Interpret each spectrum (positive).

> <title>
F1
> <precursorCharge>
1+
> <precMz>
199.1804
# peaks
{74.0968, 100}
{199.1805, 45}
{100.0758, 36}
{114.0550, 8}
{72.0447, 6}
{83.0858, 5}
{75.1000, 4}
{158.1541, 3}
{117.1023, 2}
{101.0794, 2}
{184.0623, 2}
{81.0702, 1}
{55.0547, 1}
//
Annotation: C11H23N2O+; most likely C11H22N2O as [M+H]+. No structure assigned. Class: Organic carbonic acids and derivatives. (p = 0.95). Retention 25.6 min.
Candidates for C11H22N2O [M+H]+, with the chance of each: 3-cyclohexyl-1,1-diethylurea, CCN(CC)C(=O)NC1CCCCC1 20% | something else 80%
Assigned peaks: 72.0447 C3H6NO+ | 74.0968 C4H12N+ | 83.0858 C6H11+ | 100.0758 C5H10NO+ (C6H13N lost) | 199.1805 C11H23N2O+ (precursor)

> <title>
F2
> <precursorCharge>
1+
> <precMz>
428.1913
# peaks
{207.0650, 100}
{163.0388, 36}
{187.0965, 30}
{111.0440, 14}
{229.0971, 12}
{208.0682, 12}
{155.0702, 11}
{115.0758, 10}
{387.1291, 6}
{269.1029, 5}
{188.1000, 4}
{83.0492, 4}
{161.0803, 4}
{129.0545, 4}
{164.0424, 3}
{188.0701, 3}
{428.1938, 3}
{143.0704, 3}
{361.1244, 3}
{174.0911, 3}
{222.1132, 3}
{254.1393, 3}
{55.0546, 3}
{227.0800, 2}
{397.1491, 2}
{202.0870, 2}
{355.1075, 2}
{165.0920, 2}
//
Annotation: C20H30NO9+; most likely C20H26O9 as [M+NH4]+. No structure assigned. (p = 0.98). Retention 25.6 min.
Assigned peaks: 111.0440 C6H7O2+ | 115.0758 C6H11O2+ | 155.0702 C8H11O3+ | 163.0388 C9H7O3+ | 187.0965 C9H15O4+ | 207.0650 C11H11O4+ | 269.1029 C13H17O6+ | 428.1938 C20H30NO9+ (precursor)

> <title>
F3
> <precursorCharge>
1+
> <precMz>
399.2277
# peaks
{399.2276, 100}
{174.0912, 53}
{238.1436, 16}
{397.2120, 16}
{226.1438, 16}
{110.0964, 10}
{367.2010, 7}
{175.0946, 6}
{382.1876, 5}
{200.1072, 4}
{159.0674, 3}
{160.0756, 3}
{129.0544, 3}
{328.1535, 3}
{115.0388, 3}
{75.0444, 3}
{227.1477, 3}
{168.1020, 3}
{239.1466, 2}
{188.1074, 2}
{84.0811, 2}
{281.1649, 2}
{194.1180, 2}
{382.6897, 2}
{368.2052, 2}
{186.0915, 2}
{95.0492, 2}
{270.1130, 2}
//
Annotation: C23H30N2O4, [M+H]+: Mitragynine or an isomer (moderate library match). CCC1CN2CCc3c([nH]c4cccc(OC)c34)C2CC1C(=COC)C(=O)OC. Belongs to Alkaloids and derivatives > Corynanthean-type alkaloids. Retention 25.7 min.
Assigned peaks: 75.0444 C3H7O2+ | 110.0964 C7H12N+ | 129.0544 C6H9O3+ | 160.0756 C10H10NO+ | 168.1020 C9H14NO2+ | 174.0912 C11H12NO+ | 186.0915 C12H12NO+ | 188.1074 C12H14NO+ | 194.1180 C11H16NO2+ | 200.1072 C13H14NO+ | 226.1438 C12H20NO3+ | 238.1436 C13H20NO3+ | 270.1130 C16H16NO3+ | 328.1535 C19H22NO4+ (C4H9N lost) | 367.2010 C22H27N2O3+ (CH4O lost) | 399.2276 C23H31N2O4+ (precursor)

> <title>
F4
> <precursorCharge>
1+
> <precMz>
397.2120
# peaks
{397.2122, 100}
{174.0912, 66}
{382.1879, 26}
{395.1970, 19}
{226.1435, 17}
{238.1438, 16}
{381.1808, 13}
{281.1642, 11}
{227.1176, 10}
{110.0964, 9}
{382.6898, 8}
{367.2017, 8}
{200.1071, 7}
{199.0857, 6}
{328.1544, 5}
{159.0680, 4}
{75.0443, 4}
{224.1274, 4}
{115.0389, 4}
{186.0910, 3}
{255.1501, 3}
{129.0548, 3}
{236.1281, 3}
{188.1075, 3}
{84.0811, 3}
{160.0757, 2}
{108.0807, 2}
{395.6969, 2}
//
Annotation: C23H29N2O4+; most likely C23H28N2O4 as [M+H]+. No structure assigned. (p = 0.95). Retention 25.7 min.
Candidates for C23H28N2O4 [M+H]+, with the chance of each: Paynantheine, C=CC1CN2CCc3c([nH]c4cccc(OC)c34)C2CC1C(=COC)C(=O)OC 46% | something else 54%
Assigned peaks: 75.0443 C3H7O2+ | 110.0964 C7H12N+ | 115.0389 C5H7O3+ | 129.0548 C6H9O3+ | 174.0912 C11H12NO+ | 186.0910 C12H12NO+ | 188.1075 C12H14NO+ | 199.0857 C12H11N2O+ | 200.1071 C13H14NO+ | 224.1274 C12H18NO3+ | 226.1435 C12H20NO3+ | 227.1176 C14H15N2O+ | 236.1281 C13H18NO3+ | 238.1438 C13H20NO3+ | 255.1501 C16H19N2O+ | 281.1642 C18H21N2O+ | 328.1544 C19H22NO4+ (C4H7N lost) | 367.2017 C22H27N2O3+ (CH2O lost) | 381.1808 C22H25N2O4+ (CH4 lost) | 382.1879 C22H26N2O4+• | 397.2122 C23H29N2O4+ (precursor)

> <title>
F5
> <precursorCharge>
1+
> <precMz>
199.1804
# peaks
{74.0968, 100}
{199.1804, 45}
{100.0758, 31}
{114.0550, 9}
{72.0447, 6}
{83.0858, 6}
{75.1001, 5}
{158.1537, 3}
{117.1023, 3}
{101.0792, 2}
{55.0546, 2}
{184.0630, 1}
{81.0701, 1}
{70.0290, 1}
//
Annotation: C11H23N2O+; most likely C11H22N2O as [M+H]+. No structure assigned. Class: Organic carbonic acids and derivatives. (p = 0.95). Retention 25.7 min.
Candidates for C11H22N2O [M+H]+, with the chance of each: 3-cyclohexyl-1,1-diethylurea, CCN(CC)C(=O)NC1CCCCC1 20% | something else 80%
Assigned peaks: 72.0447 C3H6NO+ | 74.0968 C4H12N+ | 83.0858 C6H11+ | 100.0758 C5H10NO+ (C6H13N lost) | 199.1804 C11H23N2O+ (precursor)

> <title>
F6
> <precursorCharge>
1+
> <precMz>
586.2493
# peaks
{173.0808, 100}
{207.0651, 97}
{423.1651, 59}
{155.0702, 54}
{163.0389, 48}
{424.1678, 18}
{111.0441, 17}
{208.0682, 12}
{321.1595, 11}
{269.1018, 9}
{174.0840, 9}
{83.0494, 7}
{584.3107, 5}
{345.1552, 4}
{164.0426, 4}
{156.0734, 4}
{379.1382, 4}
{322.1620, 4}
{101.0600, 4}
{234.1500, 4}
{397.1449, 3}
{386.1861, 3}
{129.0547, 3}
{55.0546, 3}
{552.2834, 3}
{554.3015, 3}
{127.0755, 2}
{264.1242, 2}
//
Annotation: C27H40NO13+; most likely C27H36O13 as [M+NH4]+. No structure assigned. (p = 0.96). Retention 25.7 min.
Assigned peaks: 83.0494 C5H7O+ | 111.0441 C6H7O2+ | 155.0702 C8H11O3+ | 163.0389 C9H7O3+ | 173.0808 C8H13O4+ | 207.0651 C11H11O4+ | 269.1018 C13H17O6+ | 345.1552 C16H25O8+ | 379.1382 C19H23O8+ | 423.1651 C21H27O9+

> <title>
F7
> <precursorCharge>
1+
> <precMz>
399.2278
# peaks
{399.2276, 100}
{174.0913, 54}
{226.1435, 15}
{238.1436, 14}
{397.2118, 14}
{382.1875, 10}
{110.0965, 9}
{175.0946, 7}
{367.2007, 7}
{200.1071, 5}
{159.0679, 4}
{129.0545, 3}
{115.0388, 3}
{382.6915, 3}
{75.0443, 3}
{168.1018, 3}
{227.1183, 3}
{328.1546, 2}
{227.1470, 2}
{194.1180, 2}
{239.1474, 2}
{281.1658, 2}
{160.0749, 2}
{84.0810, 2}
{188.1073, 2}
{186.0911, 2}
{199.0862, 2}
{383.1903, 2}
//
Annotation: Level 3: C23H30N2O4 | [M+H]+ | Mitragynine or isomer | C1C(C(=COC)C(=O)OC)C(CC)CN2CCc3c([nH]c4cccc(OC)c34)C12. Retention 25.7 min.
Assigned peaks: 75.0443 C3H7O2+ | 110.0965 C7H12N+ | 129.0545 C6H9O3+ | 160.0749 C10H10NO+ | 168.1018 C9H14NO2+ | 174.0913 C11H12NO+ | 186.0911 C12H12NO+ | 188.1073 C12H14NO+ | 194.1180 C11H16NO2+ | 200.1071 C13H14NO+ | 226.1435 C12H20NO3+ | 238.1436 C13H20NO3+ | 328.1546 C19H22NO4+ (C4H9N lost) | 367.2007 C22H27N2O3+ (CH4O lost) | 399.2276 C23H31N2O4+ (precursor)

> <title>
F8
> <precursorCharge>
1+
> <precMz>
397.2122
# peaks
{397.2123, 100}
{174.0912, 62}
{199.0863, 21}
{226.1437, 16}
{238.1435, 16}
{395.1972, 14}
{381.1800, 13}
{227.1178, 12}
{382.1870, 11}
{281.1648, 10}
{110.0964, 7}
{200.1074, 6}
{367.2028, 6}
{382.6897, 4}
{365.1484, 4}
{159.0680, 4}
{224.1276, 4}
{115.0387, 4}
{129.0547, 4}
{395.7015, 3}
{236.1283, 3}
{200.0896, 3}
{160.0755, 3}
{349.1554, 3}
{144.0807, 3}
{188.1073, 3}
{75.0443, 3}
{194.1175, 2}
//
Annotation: C23H29N2O4+; most likely C23H28N2O4 as [M+H]+. No structure assigned. (p = 0.95). Retention 25.8 min.
Candidates for C23H28N2O4 [M+H]+, with the chance of each: Paynantheine, C=CC1CN2CCc3c([nH]c4cccc(OC)c34)C2CC1C(=COC)C(=O)OC 46% | something else 54%
Assigned peaks: 75.0443 C3H7O2+ | 110.0964 C7H12N+ | 115.0387 C5H7O3+ | 129.0547 C6H9O3+ | 144.0807 C10H10N+ | 160.0755 C10H10NO+ | 174.0912 C11H12NO+ | 188.1073 C12H14NO+ | 199.0863 C12H11N2O+ | 200.1074 C13H14NO+ | 224.1276 C12H18NO3+ | 226.1437 C12H20NO3+ | 227.1178 C14H15N2O+ | 236.1283 C13H18NO3+ | 238.1435 C13H20NO3+ | 281.1648 C18H21N2O+ | 349.1554 C21H21N2O3+ (C2H8O lost) | 367.2028 C22H27N2O3+ (CH2O lost) | 381.1800 C22H25N2O4+ (CH4 lost) | 382.1870 C22H26N2O4+• | 397.2123 C23H29N2O4+ (precursor)

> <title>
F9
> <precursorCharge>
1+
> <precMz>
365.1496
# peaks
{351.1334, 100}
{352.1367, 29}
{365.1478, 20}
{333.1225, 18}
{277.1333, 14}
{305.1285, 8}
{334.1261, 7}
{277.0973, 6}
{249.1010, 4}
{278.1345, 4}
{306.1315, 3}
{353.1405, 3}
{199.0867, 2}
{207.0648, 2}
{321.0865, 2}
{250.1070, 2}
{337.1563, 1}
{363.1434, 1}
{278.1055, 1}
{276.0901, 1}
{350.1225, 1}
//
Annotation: C21H21N2O4+; most likely C21H20N2O4 as [M+H]+. No structure assigned. (p = 0.90). Retention 25.8 min.
Candidates for C21H20N2O4 [M+H]+, with the chance of each: CCC1CN2CCc3c([nH]c4ccccc34)C2=C2OC(=O)C(C(=O)OC)=C21 41% | something else 59%
Assigned peaks: 249.1010 C16H13N2O+ | 277.0973 C17H13N2O2+ (C4H8O2 lost) | 277.1333 C18H17N2O+ (C3H4O3 lost) | 305.1285 C19H17N2O2+ (C2H4O2 lost) | 333.1225 C20H17N2O3+ (CH4O lost) | 351.1334 C20H19N2O4+ (CH2 lost)

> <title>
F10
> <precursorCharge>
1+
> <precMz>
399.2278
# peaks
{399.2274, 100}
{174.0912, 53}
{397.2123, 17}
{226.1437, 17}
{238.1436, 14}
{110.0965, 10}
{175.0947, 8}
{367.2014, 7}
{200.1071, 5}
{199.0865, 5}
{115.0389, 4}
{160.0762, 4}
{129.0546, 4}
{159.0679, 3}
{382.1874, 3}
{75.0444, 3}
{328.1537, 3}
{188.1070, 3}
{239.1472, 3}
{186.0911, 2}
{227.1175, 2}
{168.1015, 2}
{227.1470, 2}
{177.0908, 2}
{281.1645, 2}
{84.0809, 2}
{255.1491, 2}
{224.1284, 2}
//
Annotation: [M+H]+ of C23H30N2O4. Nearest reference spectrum Mitragynine, O(C)C(=O)C(=COC)C1CC2c3[nH]c4cccc(OC)c4c3CCN2CC1CC; the fit is partial, so an isomer is as likely. (Alkaloids and derivatives / Corynanthean-type alkaloids). Retention 25.8 min.
Assigned peaks: 84.0809 C5H10N+ | 110.0965 C7H12N+ | 129.0546 C6H9O3+ | 160.0762 C10H10NO+ | 168.1015 C9H14NO2+ | 174.0912 C11H12NO+ | 186.0911 C12H12NO+ | 188.1070 C12H14NO+ | 200.1071 C13H14NO+ | 226.1437 C12H20NO3+ | 238.1436 C13H20NO3+ | 255.1491 C16H19N2O+ | 328.1537 C19H22NO4+ (C4H9N lost) | 367.2014 C22H27N2O3+ (CH4O lost) | 399.2274 C23H31N2O4+ (precursor)

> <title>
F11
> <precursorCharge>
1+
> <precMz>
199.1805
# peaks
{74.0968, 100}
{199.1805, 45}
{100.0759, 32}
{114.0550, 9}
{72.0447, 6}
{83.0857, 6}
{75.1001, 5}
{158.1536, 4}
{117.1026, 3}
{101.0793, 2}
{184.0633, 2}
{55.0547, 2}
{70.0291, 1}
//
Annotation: C11H23N2O+; most likely C11H22N2O as [M+H]+. No structure assigned. Class: Organic carbonic acids and derivatives. (p = 0.95). Retention 25.8 min.
Candidates for C11H22N2O [M+H]+, with the chance of each: 3-cyclohexyl-1,1-diethylurea, CCN(CC)C(=O)NC1CCCCC1 20% | something else 80%
Assigned peaks: 72.0447 C3H6NO+ | 74.0968 C4H12N+ | 83.0857 C6H11+ | 100.0759 C5H10NO+ (C6H13N lost) | 199.1805 C11H23N2O+ (precursor)

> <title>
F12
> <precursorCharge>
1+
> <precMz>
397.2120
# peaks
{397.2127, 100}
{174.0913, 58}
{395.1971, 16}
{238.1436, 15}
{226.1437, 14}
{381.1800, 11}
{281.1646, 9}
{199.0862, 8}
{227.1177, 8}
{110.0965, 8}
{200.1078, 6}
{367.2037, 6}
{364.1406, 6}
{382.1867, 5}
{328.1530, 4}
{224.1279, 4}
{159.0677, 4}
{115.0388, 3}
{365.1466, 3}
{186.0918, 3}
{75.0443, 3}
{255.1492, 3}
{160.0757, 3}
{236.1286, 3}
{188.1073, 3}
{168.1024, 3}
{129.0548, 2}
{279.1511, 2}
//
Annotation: C23H29N2O4+; most likely C23H28N2O4 as [M+H]+. No structure assigned. (p = 0.95). Retention 25.8 min.
Candidates for C23H28N2O4 [M+H]+, with the chance of each: Paynantheine, C=CC1CN2CCc3c([nH]c4cccc(OC)c34)C2CC1C(=COC)C(=O)OC 46% | something else 54%
Assigned peaks: 75.0443 C3H7O2+ | 110.0965 C7H12N+ | 115.0388 C5H7O3+ | 160.0757 C10H10NO+ | 168.1024 C9H14NO2+ | 174.0913 C11H12NO+ | 186.0918 C12H12NO+ | 188.1073 C12H14NO+ | 199.0862 C12H11N2O+ | 200.1078 C13H14NO+ | 224.1279 C12H18NO3+ | 226.1437 C12H20NO3+ | 227.1177 C14H15N2O+ | 236.1286 C13H18NO3+ | 238.1436 C13H20NO3+ | 255.1492 C16H19N2O+ | 281.1646 C18H21N2O+ | 328.1530 C19H22NO4+ (C4H7N lost) | 367.2037 C22H27N2O3+ (CH2O lost) | 381.1800 C22H25N2O4+ (CH4 lost) | 397.2127 C23H29N2O4+ (precursor)

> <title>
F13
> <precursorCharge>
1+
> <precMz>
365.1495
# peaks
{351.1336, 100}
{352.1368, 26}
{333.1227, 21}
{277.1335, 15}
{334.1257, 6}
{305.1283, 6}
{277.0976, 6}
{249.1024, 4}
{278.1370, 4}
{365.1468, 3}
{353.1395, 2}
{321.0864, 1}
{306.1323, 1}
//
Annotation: C21H21N2O4+; most likely C21H20N2O4 as [M+H]+. No structure assigned. (p = 0.90). Retention 25.8 min.
Candidates for C21H20N2O4 [M+H]+, with the chance of each: CCC1CN2CCc3c([nH]c4ccccc34)C2=C2OC(=O)C(C(=O)OC)=C21 41% | something else 59%
Assigned peaks: 249.1024 C16H13N2O+ | 277.0976 C17H13N2O2+ (C4H8O2 lost) | 277.1335 C18H17N2O+ (C3H4O3 lost) | 305.1283 C19H17N2O2+ (C2H4O2 lost) | 333.1227 C20H17N2O3+ (CH4O lost) | 351.1336 C20H19N2O4+ (CH2 lost) | 365.1468 C21H21N2O4+ (precursor)

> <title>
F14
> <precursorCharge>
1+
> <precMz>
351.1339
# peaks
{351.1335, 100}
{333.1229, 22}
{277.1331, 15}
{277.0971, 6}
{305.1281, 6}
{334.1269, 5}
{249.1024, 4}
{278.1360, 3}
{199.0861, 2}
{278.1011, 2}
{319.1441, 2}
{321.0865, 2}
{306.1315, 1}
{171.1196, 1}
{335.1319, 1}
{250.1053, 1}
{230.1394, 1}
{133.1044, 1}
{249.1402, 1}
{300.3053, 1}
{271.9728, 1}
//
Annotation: Composition C20H19N2O4+; not identified further. (p = 0.91) May be an in-source fragment of F13. Retention 25.8 min.
Assigned peaks: 199.0861 C12H11N2O+ | 249.1024 C16H13N2O+ | 277.0971 C17H13N2O2+ (C3H6O2 lost) | 277.1331 C18H17N2O+ (C2H2O3 lost) | 305.1281 C19H17N2O2+ (CH2O2 lost) | 321.0865 C18H13N2O4+ (C2H6 lost) | 333.1229 C20H17N2O3+ (H2O lost) | 351.1335 C20H19N2O4+ (precursor)

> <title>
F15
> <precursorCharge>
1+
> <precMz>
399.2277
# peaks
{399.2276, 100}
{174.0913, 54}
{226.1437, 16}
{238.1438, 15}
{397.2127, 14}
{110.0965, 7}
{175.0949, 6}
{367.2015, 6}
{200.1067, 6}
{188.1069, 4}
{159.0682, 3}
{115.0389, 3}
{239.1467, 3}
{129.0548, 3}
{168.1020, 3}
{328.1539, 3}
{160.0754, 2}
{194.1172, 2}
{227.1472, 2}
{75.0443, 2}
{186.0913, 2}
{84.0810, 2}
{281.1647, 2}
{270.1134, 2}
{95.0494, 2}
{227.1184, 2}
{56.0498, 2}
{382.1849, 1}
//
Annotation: Level 2: Mitragynine | C23H30N2O4 | [M+H]+ | CCC1CN2CCc3c([nH]c4cccc(OC)c34)C2CC1C(=COC)C(=O)OC. Class: Alkaloids and derivatives > Corynanthean-type alkaloids. Retention 25.9 min.
Assigned peaks: 84.0810 C5H10N+ tetrahydropyridinium (piperidine type) | 110.0965 C7H12N+ | 129.0548 C6H9O3+ | 160.0754 C10H10NO+ | 168.1020 C9H14NO2+ | 174.0913 C11H12NO+ | 186.0913 C12H12NO+ | 188.1069 C12H14NO+ | 194.1172 C11H16NO2+ | 200.1067 C13H14NO+ | 226.1437 C12H20NO3+ | 238.1438 C13H20NO3+ | 270.1134 C16H16NO3+ | 328.1539 C19H22NO4+ (C4H9N lost) | 367.2015 C22H27N2O3+ (CH4O lost) | 399.2276 C23H31N2O4+ (precursor)

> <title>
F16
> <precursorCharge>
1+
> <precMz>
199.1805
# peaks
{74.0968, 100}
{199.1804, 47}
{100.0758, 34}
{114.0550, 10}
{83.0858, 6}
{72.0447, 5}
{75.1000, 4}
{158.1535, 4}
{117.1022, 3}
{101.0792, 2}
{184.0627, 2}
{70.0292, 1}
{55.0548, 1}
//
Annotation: C11H23N2O+; most likely C11H22N2O as [M+H]+. No structure assigned. Class: Organic carbonic acids and derivatives. (p = 0.95). Retention 25.9 min.
Candidates for C11H22N2O [M+H]+, with the chance of each: 3-cyclohexyl-1,1-diethylurea, CCN(CC)C(=O)NC1CCCCC1 20% | something else 80%
Assigned peaks: 72.0447 C3H6NO+ | 74.0968 C4H12N+ | 83.0858 C6H11+ | 100.0758 C5H10NO+ (C6H13N lost) | 199.1804 C11H23N2O+ (precursor)

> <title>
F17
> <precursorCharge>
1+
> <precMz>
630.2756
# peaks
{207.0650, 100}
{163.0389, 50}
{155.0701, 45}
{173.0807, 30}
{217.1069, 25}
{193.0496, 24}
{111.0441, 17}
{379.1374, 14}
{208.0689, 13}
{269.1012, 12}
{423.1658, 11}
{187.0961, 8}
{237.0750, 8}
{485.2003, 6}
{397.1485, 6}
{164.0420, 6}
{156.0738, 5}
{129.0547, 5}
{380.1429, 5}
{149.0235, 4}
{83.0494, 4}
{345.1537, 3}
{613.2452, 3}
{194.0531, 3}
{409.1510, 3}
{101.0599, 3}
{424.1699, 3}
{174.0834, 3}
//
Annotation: C29H44NO14+; most likely C29H40O14 as [M+NH4]+. No structure assigned. (p = 0.93). Retention 25.9 min.
Assigned peaks: 83.0494 C5H7O+ | 111.0441 C6H7O2+ | 129.0547 C6H9O3+ | 149.0235 C8H5O3+ | 155.0701 C8H11O3+ | 163.0389 C9H7O3+ | 173.0807 C8H13O4+ | 187.0961 C9H15O4+ | 193.0496 C10H9O4+ | 207.0650 C11H11O4+ | 217.1069 C10H17O5+ | 237.0750 C12H13O5+ | 269.1012 C13H17O6+ | 379.1374 C19H23O8+ | 397.1485 C19H25O9+ | 423.1658 C21H27O9+ | 485.2003 C23H33O11+

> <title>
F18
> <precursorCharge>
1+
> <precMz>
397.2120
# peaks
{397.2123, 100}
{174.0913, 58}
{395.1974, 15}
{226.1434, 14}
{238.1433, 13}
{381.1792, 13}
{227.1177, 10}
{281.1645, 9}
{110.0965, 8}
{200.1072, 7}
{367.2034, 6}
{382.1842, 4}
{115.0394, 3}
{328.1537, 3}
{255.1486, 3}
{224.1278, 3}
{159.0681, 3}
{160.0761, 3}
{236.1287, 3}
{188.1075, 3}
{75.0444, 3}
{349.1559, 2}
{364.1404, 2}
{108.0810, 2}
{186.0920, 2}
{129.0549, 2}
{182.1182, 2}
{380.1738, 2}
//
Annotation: C23H29N2O4+; most likely C23H28N2O4 as [M+H]+. No structure assigned. (p = 0.96). Retention 25.9 min.
Candidates for C23H28N2O4 [M+H]+, with the chance of each: Paynantheine, C=CC1CN2CCc3c([nH]c4cccc(OC)c34)C2CC1C(=COC)C(=O)OC 46% | something else 54%
Assigned peaks: 75.0444 C3H7O2+ | 110.0965 C7H12N+ | 115.0394 C5H7O3+ | 160.0761 C10H10NO+ | 174.0913 C11H12NO+ | 188.1075 C12H14NO+ | 200.1072 C13H14NO+ | 224.1278 C12H18NO3+ | 226.1434 C12H20NO3+ | 227.1177 C14H15N2O+ | 236.1287 C13H18NO3+ | 238.1433 C13H20NO3+ | 255.1486 C16H19N2O+ | 281.1645 C18H21N2O+ | 328.1537 C19H22NO4+ (C4H7N lost) | 349.1559 C21H21N2O3+ (C2H8O lost) | 367.2034 C22H27N2O3+ (CH2O lost) | 381.1792 C22H25N2O4+ (CH4 lost) | 397.2123 C23H29N2O4+ (precursor)

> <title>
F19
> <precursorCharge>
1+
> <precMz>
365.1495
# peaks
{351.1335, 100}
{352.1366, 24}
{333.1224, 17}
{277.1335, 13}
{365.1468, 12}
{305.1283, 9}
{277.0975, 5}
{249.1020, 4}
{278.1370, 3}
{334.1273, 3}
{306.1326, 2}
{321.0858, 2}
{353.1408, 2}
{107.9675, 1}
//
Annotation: C21H21N2O4+; most likely C21H20N2O4 as [M+H]+. No structure assigned. (p = 0.90). Retention 25.9 min.
Candidates for C21H20N2O4 [M+H]+, with the chance of each: CCC1CN2CCc3c([nH]c4ccccc34)C2=C2OC(=O)C(C(=O)OC)=C21 41% | something else 59%
Assigned peaks: 249.1020 C16H13N2O+ | 277.0975 C17H13N2O2+ (C4H8O2 lost) | 277.1335 C18H17N2O+ (C3H4O3 lost) | 305.1283 C19H17N2O2+ (C2H4O2 lost) | 333.1224 C20H17N2O3+ (CH4O lost) | 351.1335 C20H19N2O4+ (CH2 lost) | 365.1468 C21H21N2O4+ (precursor)

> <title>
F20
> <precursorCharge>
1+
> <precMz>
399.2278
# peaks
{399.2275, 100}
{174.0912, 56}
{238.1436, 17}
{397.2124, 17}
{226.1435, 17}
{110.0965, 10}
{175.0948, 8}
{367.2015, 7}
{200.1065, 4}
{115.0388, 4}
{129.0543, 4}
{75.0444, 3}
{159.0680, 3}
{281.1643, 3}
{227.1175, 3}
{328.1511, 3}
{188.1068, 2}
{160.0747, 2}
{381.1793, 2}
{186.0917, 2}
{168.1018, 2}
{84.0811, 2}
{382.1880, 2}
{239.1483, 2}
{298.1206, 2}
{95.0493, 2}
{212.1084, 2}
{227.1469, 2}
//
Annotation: Level 3: C23H30N2O4 | [M+H]+ | Mitragynine or isomer | CCC1CN2CCc3c([nH]c4cccc(OC)c34)C2CC1C(=COC)C(=O)OC. Retention 25.9 min.
Assigned peaks: 84.0811 C5H10N+ | 110.0965 C7H12N+ | 129.0543 C6H9O3+ | 168.1018 C9H14NO2+ | 174.0912 C11H12NO+ | 186.0917 C12H12NO+ | 188.1068 C12H14NO+ | 200.1065 C13H14NO+ | 212.1084 C14H14NO+ | 226.1435 C12H20NO3+ | 238.1436 C13H20NO3+ | 367.2015 C22H27N2O3+ (CH4O lost) | 399.2275 C23H31N2O4+ (precursor)

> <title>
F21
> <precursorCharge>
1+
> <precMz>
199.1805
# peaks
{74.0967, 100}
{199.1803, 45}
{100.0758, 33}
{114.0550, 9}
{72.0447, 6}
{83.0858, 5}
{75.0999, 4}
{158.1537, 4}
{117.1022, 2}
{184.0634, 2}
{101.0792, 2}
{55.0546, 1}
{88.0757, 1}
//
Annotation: C11H23N2O+; most likely C11H22N2O as [M+H]+. No structure assigned. Class: Organic carbonic acids and derivatives. (p = 0.95). Retention 25.9 min.
Candidates for C11H22N2O [M+H]+, with the chance of each: 3-cyclohexyl-1,1-diethylurea, CCN(CC)C(=O)NC1CCCCC1 20% | something else 80%
Assigned peaks: 72.0447 C3H6NO+ | 74.0967 C4H12N+ | 83.0858 C6H11+ | 100.0758 C5H10NO+ (C6H13N lost) | 199.1803 C11H23N2O+ (precursor)

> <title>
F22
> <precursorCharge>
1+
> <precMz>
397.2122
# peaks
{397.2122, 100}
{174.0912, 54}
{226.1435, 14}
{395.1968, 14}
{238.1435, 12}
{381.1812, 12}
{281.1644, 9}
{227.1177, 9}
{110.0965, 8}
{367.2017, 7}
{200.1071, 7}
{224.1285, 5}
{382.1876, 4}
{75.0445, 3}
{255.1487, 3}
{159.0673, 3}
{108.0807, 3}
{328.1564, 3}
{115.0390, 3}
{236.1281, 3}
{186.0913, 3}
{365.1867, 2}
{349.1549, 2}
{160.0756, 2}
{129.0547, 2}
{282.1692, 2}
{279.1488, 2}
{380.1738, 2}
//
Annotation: C23H29N2O4+; most likely C23H28N2O4 as [M+H]+. No structure assigned. (p = 0.96). Retention 25.9 min.
Candidates for C23H28N2O4 [M+H]+, with the chance of each: Paynantheine, C=CC1CN2CCc3c([nH]c4cccc(OC)c34)C2CC1C(=COC)C(=O)OC 46% | something else 54%
Assigned peaks: 75.0445 C3H7O2+ | 108.0807 C7H10N+ | 110.0965 C7H12N+ | 115.0390 C5H7O3+ | 129.0547 C6H9O3+ | 160.0756 C10H10NO+ | 174.0912 C11H12NO+ | 186.0913 C12H12NO+ | 200.1071 C13H14NO+ | 224.1285 C12H18NO3+ | 226.1435 C12H20NO3+ | 227.1177 C14H15N2O+ | 236.1281 C13H18NO3+ | 238.1435 C13H20NO3+ | 255.1487 C16H19N2O+ | 281.1644 C18H21N2O+ | 349.1549 C21H21N2O3+ (C2H8O lost) | 365.1867 C22H25N2O3+ (CH4O lost) | 367.2017 C22H27N2O3+ (CH2O lost) | 381.1812 C22H25N2O4+ (CH4 lost) | 397.2122 C23H29N2O4+ (precursor)

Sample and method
Organism: Mitragyna speciosa
MS platform: Q Exactive Plus
Method: positive mode, Q Exactive Plus
Strain: red vein
Material: leaf
Dataset: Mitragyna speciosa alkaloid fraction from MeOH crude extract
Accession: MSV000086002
